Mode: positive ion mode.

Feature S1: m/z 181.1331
**+ [<10%]** 167.081, 70.065 [C4H8N+], 84.081 [C5H10N+ (C5H7NO lost)], 125.071 [C6H9N2O+ (C4H8 lost)], 163.123 [C10H15N2+ (H2O lost)], 153.101 [C8H13N2O+ (C2H4 lost)], 149.071, 108.044
**++ [10-40%]** 153.138 [C9H17N2+ (CO lost)]
**+++ [>40%]** 181.133 [precursor]
What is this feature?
Composition C10H17N2O+; not identified further. Eluted at 4.7 min.

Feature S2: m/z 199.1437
**+ [<10%]** 153.138 [C9H17N2+ (CH2O2 lost)], 124.002, 113.843, 167.064, 63.966, 72.010, 68.927, 99.923, 80.111
**++ [10-40%]** 199.144 [precursor], 181.097, 70.066 [C4H8N+], 153.102 [C8H13N2O+ (C2H6O lost)]
**+++ [>40%]** 181.133 [C10H17N2O+ (H2O lost)]
What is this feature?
Composition C10H19N2O2+; not identified further. Another ion of the same compound would help confirm this. Eluted at 4.7 min.

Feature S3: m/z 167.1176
**+ [<10%]** 135.091, 111.091, 124.055, 155.092, 100.075, 96.993, 75.995
**+++ [>40%]** 149.107 [C9H13N2+ (H2O lost)], 167.118 [precursor]
Identity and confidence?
Composition C9H15N2O+; not identified further. Eluted at 4.7 min.
Structure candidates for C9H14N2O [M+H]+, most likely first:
0.15 pyrrolidin-2-yl(1H-pyrrol-2-yl)methanol, OC(c1ccc[nH]1)C1CCCN1
0.85 something else

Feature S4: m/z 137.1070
**+ [<10%]** 75.991, 124.057, 135.097, 85.869, 61.917, 85.863, 130.176, 125.029, 124.052
**++ [10-40%]** 95.060 [C5H7N2+ (C3H6 lost)], 96.068
**+++ [>40%]** 137.107 [precursor]
Which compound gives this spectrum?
Ion C8H13N2+, likely [M+H]+ of C8H12N2; structure open. Eluted at 4.7 min.
Structure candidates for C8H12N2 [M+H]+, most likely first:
0.44 2-Isopropyl-5-methylpyrazine, Cc1cnc(C(C)C)cn1
0.56 something else

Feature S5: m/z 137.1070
**+ [<10%]** 85.868, 53.940, 68.050 [C4H6N+ (C4H7N lost)]
**++ [10-40%]** 95.060 [C5H7N2+ (C3H6 lost)], 96.068
**+++ [>40%]** 137.107 [precursor]
Annotation?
Ion C8H13N2+, likely [M+H]+ of C8H12N2; structure open. Eluted at 4.7 min.
Structure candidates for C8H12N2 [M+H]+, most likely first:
0.06 2-(cyclopropylmethyl)-1-methylimidazole, Cn1ccnc1CC1CC1
0.04 4-but-3-enyl-1-methylpyrazole, C=CCCc1cnn(C)c1
0.90 something else

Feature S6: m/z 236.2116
**+ [<10%]** 223.029, 179.095, 115.035, 124.073, 69.070 [C5H9+], 115.987
**++ [10-40%]** 151.122 [C9H15N2+ (C5H11N lost)], 86.097 [C5H12N+]
**+++ [>40%]** 236.211 [precursor]
Identity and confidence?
Composition C14H26N3+; not identified further. Eluted at 4.7 min.

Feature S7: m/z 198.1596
**+ [<10%]** 114.091 [C6H12NO+ (C4H8N2 lost)], 72.081 [C4H10N+], 135.159, 155.083, 124.012, 143.822, 135.088, 131.134, 88.894, 79.019
**++ [10-40%]** 85.076 [C4H9N2+], 100.076 [C5H10NO+ (C5H10N2 lost)], 99.092 [C5H11N2+ (C5H9NO lost)]
**+++ [>40%]** 198.160 [precursor]
What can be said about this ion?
Composition C10H20N3O+; not identified further. Eluted at 4.7 min.

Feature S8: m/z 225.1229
**+ [<10%]** 165.102 [C9H13N2O+ (C2H4O2 lost)], 150.114, 94.103, 111.870, 179.144, 124.032, 162.885, 148.059
**++ [10-40%]** 207.112 [C11H15N2O2+ (H2O lost)], 179.117 [C10H15N2O+ (CH2O2 lost)]
**+++ [>40%]** 225.123 [precursor]
What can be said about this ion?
Ion C11H17N2O3+, likely [M+H]+ of C11H16N2O3; structure open. Eluted at 4.7 min.
Structure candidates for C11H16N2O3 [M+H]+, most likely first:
0.12 COc1nc(C(C)C)cnc1C(C)C(=O)O (in silico)
0.88 something else

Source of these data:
Method: positive ionization, MS/MS, C18 HPLC-HRMS
Run type: pooled QC
Data set: Comparative metabolomics with Metaboseek reveals functions of peroxisomal alpha-oxidation in C. elegans
MassIVE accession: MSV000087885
